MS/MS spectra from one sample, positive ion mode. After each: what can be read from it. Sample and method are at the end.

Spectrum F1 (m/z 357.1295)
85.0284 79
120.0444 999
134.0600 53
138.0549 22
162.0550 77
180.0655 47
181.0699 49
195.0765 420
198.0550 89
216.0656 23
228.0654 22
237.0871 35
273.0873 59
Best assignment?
Likely formula C15H20N2O8 ([M+H]+, ion C15H21N2O8+). Class: Carboxylic acids and derivatives. Confidence 0.92. Collision energy 25.
Peak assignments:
- m/z 273.0873 C14H13N2O4+ loss of CH8O4
- m/z 198.0550 C12H8NO2+ loss of C3H13NO6
- m/z 195.0765 C9H11N2O3+ loss of C6H10O5
- m/z 180.0655 C9H10NO3+ loss of C6H11NO5
- m/z 162.0550 C9H8NO2+ loss of C6H13NO6
- m/z 134.0600 C8H8NO+
- m/z 120.0444 C7H6NO+
- m/z 85.0284 C4H5O2+
Chance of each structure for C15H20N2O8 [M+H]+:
- O=C(O)CNC(=O)c1ccccc1NC1OC(CO)C(O)C(O)C1O (in silico) (0.13)
- O=C(O)CNC(=O)c1ccc(NC2OC(CO)C(O)C(O)C2O)cc1 (in silico) (0.03)
- none of these (0.84)

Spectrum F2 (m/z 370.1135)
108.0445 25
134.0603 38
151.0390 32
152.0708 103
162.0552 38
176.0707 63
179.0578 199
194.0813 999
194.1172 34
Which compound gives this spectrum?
Composition C16H20NO9+; not identified further. Confidence 0.97. Collision energy 50.
Peak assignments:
- m/z 194.0813 C10H12NO3+ loss of C6H8O6
- m/z 179.0578 C9H9NO3+•
- m/z 176.0707 C10H10NO2+ loss of C6H10O7
- m/z 152.0708 C8H10NO2+

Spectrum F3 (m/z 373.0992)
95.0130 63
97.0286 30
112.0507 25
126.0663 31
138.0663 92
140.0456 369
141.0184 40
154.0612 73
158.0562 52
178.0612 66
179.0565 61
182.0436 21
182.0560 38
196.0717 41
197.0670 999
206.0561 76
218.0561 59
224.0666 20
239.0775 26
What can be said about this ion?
Likely formula C13H16N4O9 ([M+H]+, ion C13H17N4O9+). Confidence 0.99. Collision energy 50.
Peak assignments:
- m/z 218.0561 C10H8N3O3+ loss of C3H9NO6
- m/z 206.0561 C9H8N3O3+ loss of C4H9NO6
- m/z 197.0670 C7H9N4O3+ loss of C6H8O6
- m/z 196.0717 C8H10N3O3+ loss of C5H7NO6
- m/z 179.0565 C7H7N4O2+ loss of C6H10O7
- m/z 178.0612 C8H8N3O2+ loss of C5H9NO7
- m/z 158.0562 C5H8N3O3+
- m/z 154.0612 C6H8N3O2+
- m/z 140.0456 C5H6N3O2+
- m/z 138.0663 C6H8N3O+
- m/z 95.0130 C5H3O2+

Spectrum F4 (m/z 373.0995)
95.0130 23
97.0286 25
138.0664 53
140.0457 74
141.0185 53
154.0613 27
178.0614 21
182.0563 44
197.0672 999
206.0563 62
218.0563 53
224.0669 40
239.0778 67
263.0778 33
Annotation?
Likely formula C13H16N4O9 ([M+H]+, ion C13H17N4O9+). Class: Organooxygen compounds. Confidence 0.98. Collision energy 40.
Peak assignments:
- m/z 239.0778 C9H11N4O4+ loss of C4H6O5
- m/z 224.0669 C9H10N3O4+ loss of C4H7NO5
- m/z 218.0563 C10H8N3O3+ loss of C3H9NO6
- m/z 206.0563 C9H8N3O3+ loss of C4H9NO6
- m/z 197.0672 C7H9N4O3+ loss of C6H8O6
- m/z 182.0563 C7H8N3O3+ loss of C6H9NO6
- m/z 141.0185 C6H5O4+
- m/z 140.0457 C5H6N3O2+
- m/z 138.0664 C6H8N3O+

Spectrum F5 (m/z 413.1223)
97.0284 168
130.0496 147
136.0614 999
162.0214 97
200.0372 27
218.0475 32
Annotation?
Likely formula C15H20N6O6S ([M+H]+, ion C15H21N6O6S+). Confidence 0.99. Collision energy 30.
Peak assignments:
- m/z 130.0496 C5H8NO3+
- m/z 97.0284 C5H5O2+
Chance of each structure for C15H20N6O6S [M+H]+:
- CC(=O)NC(CSCC1OC(n2cnc3c(N)ncnc32)C(O)C1O)C(=O)O (in silico) (0.22)
- none of these (0.78)

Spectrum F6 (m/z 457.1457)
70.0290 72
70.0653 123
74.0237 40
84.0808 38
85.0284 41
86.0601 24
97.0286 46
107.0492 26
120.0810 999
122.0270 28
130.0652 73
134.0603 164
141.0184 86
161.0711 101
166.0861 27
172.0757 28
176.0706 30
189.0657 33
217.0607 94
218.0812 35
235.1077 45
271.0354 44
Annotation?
Likely formula C19H24N2O11 ([M+H]+, ion C19H25N2O11+). Class: Carboxylic acids and derivatives. Confidence 0.95. Collision energy 50.
Peak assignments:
- m/z 235.1077 C12H15N2O3+
- m/z 217.0607 C11H9N2O3+
- m/z 161.0711 C9H9N2O+
- m/z 141.0184 C6H5O4+
- m/z 134.0603 C8H8NO+
- m/z 130.0652 C9H8N+
- m/z 120.0810 C8H10N+
- m/z 97.0286 C5H5O2+
- m/z 85.0284 C4H5O2+
- m/z 70.0653 C4H8N+
- m/z 70.0290 C3H4NO+

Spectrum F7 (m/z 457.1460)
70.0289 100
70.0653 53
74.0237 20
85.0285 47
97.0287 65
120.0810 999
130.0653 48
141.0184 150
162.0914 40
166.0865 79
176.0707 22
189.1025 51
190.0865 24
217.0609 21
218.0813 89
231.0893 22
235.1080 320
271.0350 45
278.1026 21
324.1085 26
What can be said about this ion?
Likely formula C19H24N2O11 ([M+H]+, ion C19H25N2O11+). Class: Carboxylic acids and derivatives. Confidence 0.97. Collision energy 40.
Peak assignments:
- m/z 235.1080 C12H15N2O3+
- m/z 218.0813 C12H12NO3+
- m/z 189.1025 C11H13N2O+
- m/z 166.0865 C9H12NO2+
- m/z 162.0914 C10H12NO+
- m/z 141.0184 C6H5O4+
- m/z 130.0653 C9H8N+
- m/z 120.0810 C8H10N+
- m/z 97.0287 C5H5O2+
- m/z 85.0285 C4H5O2+
- m/z 70.0653 C4H8N+
- m/z 70.0289 C3H4NO+

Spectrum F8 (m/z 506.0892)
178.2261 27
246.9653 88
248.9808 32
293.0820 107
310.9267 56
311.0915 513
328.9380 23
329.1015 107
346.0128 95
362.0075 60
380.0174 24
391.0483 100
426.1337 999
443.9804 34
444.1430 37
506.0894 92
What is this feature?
The ion is best explained as C19H17FN7O7S+. Collision energy 20.
Peak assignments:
- m/z 506.0894 C19H17FN7O7S+ (precursor)
- m/z 426.1337 C19H17FN7O4+ loss of SO3
- m/z 391.0483 C11H12FN6O7S+ loss of C8H5N
- m/z 362.0075 C14H8N3O7S+ loss of C5H9FN4
- m/z 346.0128 C14H8N3O6S+ loss of C5H9FN4O

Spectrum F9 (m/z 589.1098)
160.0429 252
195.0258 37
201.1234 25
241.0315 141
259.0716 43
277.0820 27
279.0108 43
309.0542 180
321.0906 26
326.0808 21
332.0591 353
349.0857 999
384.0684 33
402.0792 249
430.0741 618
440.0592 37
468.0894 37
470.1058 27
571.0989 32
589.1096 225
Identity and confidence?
Composition C22H29N4O9S3+; not identified further. Another ion of the same compound would help confirm this. Confidence 0.90. Collision energy 20.
Peak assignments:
- m/z 589.1096 C22H29N4O9S3+ (precursor)
- m/z 430.0741 C16H20N3O7S2+ loss of C6H9NO2S
- m/z 402.0792 C15H20N3O6S2+ loss of C7H9NO3S
- m/z 160.0429 C6H10NO2S+

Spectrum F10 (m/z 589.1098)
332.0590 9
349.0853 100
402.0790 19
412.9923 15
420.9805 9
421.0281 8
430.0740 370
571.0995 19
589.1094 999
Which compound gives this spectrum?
Composition C22H29N4O9S3+; not identified further. Another ion of the same compound would help confirm this. Confidence 0.90. Collision energy 10.
Peak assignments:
- m/z 589.1094 C22H29N4O9S3+ (precursor)
- m/z 571.0995 C22H27N4O8S3+ loss of H2O
- m/z 430.0740 C16H20N3O7S2+ loss of C6H9NO2S
- m/z 402.0790 C15H20N3O6S2+ loss of C7H9NO3S

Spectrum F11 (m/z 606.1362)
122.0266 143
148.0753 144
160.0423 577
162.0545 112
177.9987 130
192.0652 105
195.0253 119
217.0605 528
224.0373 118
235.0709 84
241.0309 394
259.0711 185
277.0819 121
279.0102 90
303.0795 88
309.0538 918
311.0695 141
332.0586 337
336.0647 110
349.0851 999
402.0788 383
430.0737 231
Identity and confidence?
Likely formula C22H31N5O9S3 ([M+H]+, ion C22H32N5O9S3+). Confidence 0.91. Collision energy 30.
Peak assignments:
- m/z 402.0788 C15H20N3O6S2+
- m/z 235.0709 C11H11N2O4+
- m/z 192.0652 C10H10NO3+
- m/z 162.0545 C9H8NO2+
- m/z 160.0423 C6H10NO2S+
- m/z 148.0753 C9H10NO+
- m/z 122.0266 C3H8NO2S+
Chance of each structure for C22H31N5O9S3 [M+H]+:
- CC1(C)SC(C(NC(=O)C(N)c2ccc(O)cc2)C(=O)NC(CSSCC(N)C(=O)O)C(=O)O)NC1C(=O)O (in silico) (0.21)
- none of these (0.79)

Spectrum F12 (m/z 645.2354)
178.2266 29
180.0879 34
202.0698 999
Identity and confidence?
Composition C24H34N10NaO10+; not identified further. Another ion of the same compound would help confirm this. Confidence 0.96. Collision energy 80.

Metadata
Species named by the depositors: Homo sapiens
Data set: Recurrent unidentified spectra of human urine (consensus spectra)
